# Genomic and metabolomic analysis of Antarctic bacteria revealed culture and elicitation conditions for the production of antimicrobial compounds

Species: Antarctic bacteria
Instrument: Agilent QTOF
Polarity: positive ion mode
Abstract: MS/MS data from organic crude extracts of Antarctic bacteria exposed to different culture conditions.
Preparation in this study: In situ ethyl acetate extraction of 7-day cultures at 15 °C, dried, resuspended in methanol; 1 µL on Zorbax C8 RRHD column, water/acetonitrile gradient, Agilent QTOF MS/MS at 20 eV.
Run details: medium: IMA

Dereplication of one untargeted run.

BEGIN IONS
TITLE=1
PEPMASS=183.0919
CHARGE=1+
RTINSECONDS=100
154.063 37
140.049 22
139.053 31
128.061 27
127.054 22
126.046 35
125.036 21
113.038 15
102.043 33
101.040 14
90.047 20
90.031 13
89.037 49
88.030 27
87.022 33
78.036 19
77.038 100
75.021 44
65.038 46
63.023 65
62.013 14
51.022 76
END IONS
Likely formula C12H10N2 ([M+H]+, ion C12H11N2+). Estimated probability 0.96.
Possible structures for C12H10N2 [M+H]+ (probability): 0.07 5,10-dihydrophenazine, c1ccc2c(c1)Nc1ccccc1N2 | 0.05 9H-carbazol-3-amine, Nc1ccc2[nH]c3ccccc3c2c1 | 0.88 something else
Peaks: 51.022 C4H3+ | 63.023 C5H3+ | 65.038 C5H5+ | 77.038 C6H5+ | 113.038 C9H5+ loss of C3H6N2 | 127.054 C10H7+ loss of C2H4N2 | 139.053 C11H7+ loss of CH4N2 | 140.049 C10H6N+ loss of C2H5N

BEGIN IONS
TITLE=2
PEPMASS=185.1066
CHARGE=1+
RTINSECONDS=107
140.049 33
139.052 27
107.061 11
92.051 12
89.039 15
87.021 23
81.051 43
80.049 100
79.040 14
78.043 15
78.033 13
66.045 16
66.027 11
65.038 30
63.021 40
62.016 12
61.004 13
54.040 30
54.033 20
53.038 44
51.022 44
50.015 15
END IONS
Likely formula C12H12N2 ([M+H]+, ion C12H13N2+). Estimated probability 0.96.
Possible structures for C12H12N2 [M+H]+ (probability): 0.08 N-Phenyl-1,4-benzenediamine, Nc1ccc(Nc2ccccc2)cc1 | 0.05 2-N-phenylbenzene-1,2-diamine, Nc1ccccc1Nc1ccccc1 | 0.87 something else
Peaks: 51.022 C4H3+ | 53.038 C4H5+ | 54.033 C3H4N+ | 63.021 C5H3+ | 65.038 C5H5+ | 78.033 C5H4N+ | 80.049 C5H6N+ | 89.039 C7H5+ loss of C5H8N2 | 107.061 C6H7N2+ loss of C6H6 | 139.052 C11H7+ loss of CH6N2 | 140.049 C10H6N+ loss of C2H7N

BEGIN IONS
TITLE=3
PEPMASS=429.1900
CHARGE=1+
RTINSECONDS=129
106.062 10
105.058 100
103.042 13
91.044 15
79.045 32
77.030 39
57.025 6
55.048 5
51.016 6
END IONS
Not annotated.

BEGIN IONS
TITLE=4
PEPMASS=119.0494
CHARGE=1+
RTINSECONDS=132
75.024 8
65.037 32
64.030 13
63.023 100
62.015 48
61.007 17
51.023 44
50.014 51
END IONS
The ion is C8H7O+. Estimated probability 1.00.
Peaks: 51.023 C4H3+ loss of C4H4O | 63.023 C5H3+ loss of C3H4O | 65.037 C5H5+ loss of C3H2O

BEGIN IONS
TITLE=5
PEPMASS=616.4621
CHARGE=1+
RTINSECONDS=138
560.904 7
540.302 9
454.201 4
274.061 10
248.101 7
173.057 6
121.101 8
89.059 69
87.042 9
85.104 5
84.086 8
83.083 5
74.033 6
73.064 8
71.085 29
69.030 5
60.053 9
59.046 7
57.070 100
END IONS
Likely formula C30H62O11 ([M+NH4]+, ion C30H66NO11+). Estimated probability 0.93.
Possible structures for C30H62O11 [M+NH4]+ (probability): 0.49 CCCCCCCCCCOCCOCCOCCOCCOCCOCCOCCOCCOCCOCCO | 0.51 something else
Peaks: 57.070 C4H9+ | 71.085 C5H11+ | 73.064 C4H9O+ | 87.042 C4H7O2+ | 89.059 C4H9O2+ | 121.101 C9H13+ | 173.057 C11H9O2+

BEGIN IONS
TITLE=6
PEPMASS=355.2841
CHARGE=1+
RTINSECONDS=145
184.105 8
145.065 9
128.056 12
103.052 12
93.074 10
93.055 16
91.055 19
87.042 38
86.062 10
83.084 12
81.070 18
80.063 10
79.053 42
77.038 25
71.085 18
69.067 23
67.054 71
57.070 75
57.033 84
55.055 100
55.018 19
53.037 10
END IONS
The ion is C21H39O4+. Estimated probability 1.00.
Peaks: 53.037 C4H5+ | 55.018 C3H3O+ | 55.055 C4H7+ | 57.033 C3H5O+ | 57.070 C4H9+ | 67.054 C5H7+ | 71.085 C5H11+ | 77.038 C6H5+ | 79.053 C6H7+ | 81.070 C6H9+ | 83.084 C6H11+ | 91.055 C7H7+ | 93.055 C3H9O3+ | 145.065 C10H9O+

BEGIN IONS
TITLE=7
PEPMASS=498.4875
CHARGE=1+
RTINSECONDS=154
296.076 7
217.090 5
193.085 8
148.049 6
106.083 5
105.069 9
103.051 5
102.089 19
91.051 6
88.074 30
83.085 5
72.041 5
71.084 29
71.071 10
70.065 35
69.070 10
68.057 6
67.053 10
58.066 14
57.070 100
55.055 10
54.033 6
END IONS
The ion is C31H64NO3+. Estimated probability 0.93.
Peaks: 55.055 C4H7+ | 57.070 C4H9+ | 67.053 C5H7+ | 69.070 C5H9+ | 71.084 C5H11+ | 83.085 C6H11+ | 105.069 C8H9+

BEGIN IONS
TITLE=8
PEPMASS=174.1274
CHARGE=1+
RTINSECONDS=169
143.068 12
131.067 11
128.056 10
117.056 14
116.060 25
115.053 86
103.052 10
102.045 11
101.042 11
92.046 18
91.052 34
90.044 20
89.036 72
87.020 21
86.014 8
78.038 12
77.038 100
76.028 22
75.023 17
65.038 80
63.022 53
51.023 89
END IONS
The ion is C12H16N+. Estimated probability 1.00.
Peaks: 51.023 C4H3+ | 63.022 C5H3+ | 65.038 C5H5+ | 77.038 C6H5+ loss of C6H11N | 115.053 C9H7+ loss of C3H9N

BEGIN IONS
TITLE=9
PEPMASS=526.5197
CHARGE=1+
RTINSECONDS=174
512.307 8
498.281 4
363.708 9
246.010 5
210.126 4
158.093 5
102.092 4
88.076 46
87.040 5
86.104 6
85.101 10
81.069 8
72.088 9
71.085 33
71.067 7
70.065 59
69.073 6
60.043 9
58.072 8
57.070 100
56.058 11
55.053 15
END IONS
The ion is C33H68NO3+. Estimated probability 0.96.
Peaks: 55.053 C4H7+ | 57.070 C4H9+ | 71.085 C5H11+ | 81.069 C6H9+ | 85.101 C6H13+

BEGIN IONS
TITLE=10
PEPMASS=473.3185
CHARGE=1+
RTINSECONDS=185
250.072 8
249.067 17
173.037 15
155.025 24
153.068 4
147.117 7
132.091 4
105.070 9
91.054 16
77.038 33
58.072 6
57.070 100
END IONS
The ion is C29H46O3P+. Likely class: Benzene and substituted derivatives. Estimated probability 0.98.
Peaks: 57.070 C4H9+ | 77.038 C6H5+ | 91.054 C7H7+ | 105.070 C8H9+ | 147.117 C11H15+

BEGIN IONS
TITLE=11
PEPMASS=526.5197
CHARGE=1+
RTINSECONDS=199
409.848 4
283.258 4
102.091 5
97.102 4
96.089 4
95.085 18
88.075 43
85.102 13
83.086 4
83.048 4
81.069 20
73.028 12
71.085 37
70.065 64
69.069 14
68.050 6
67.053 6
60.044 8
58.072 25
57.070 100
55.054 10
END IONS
The ion is C33H68NO3+. Estimated probability 0.96.
Peaks: 55.054 C4H7+ | 57.070 C4H9+ | 67.053 C5H7+ | 69.069 C5H9+ | 71.085 C5H11+ | 73.028 C3H5O2+ | 81.069 C6H9+ | 83.048 C5H7O+ | 83.086 C6H11+ | 85.102 C6H13+ | 95.085 C7H11+ | 97.102 C7H13+
